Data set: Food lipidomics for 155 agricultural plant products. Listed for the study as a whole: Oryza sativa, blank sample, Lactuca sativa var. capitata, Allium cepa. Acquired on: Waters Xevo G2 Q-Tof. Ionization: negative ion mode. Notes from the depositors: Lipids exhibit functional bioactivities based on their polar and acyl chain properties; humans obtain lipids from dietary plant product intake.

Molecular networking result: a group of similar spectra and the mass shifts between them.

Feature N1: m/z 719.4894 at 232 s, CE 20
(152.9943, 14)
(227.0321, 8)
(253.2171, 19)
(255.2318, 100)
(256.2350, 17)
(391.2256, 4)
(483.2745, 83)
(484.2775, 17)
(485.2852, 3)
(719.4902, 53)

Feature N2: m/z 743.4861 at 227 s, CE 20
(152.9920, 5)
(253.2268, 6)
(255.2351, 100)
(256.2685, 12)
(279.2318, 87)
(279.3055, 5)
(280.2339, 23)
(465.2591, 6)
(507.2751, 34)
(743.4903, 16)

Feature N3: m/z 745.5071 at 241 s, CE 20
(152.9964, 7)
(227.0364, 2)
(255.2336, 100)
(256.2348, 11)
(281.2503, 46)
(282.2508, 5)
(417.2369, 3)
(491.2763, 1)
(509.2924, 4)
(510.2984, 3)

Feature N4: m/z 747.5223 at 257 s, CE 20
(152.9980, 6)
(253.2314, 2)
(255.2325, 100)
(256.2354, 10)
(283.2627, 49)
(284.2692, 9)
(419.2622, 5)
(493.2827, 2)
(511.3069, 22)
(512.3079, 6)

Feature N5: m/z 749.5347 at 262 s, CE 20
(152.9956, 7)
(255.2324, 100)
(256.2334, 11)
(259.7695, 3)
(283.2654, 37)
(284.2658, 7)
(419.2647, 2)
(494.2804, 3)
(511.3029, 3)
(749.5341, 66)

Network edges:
N3 to N4: +2.0152, +H2
N2 to N3: +2.0210, +H2
N4 to N5: +2.0124, +H2
N1 to N4: +28.0330, +C2H4

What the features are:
N3: Ion C40H74O10P-, likely [M-H]- of C40H75O10P; structure open.
N4: Ion C40H76O10P-, likely [M-H]- of C40H77O10P; structure open. Likely class: Glycerophospholipids.
N2: Ion C40H72O10P-, likely [M-H]- of C40H73O10P; structure open. (p = 0.97)
N5: [M-H]- of PG 16:0_18:0, C40H79O10P (rule-based lipid annotation). Branching and the place of the chain on the backbone are not determined.
N1: [M-H]- of PG 16:0_16:1, C38H73O10P (rule-based lipid annotation).
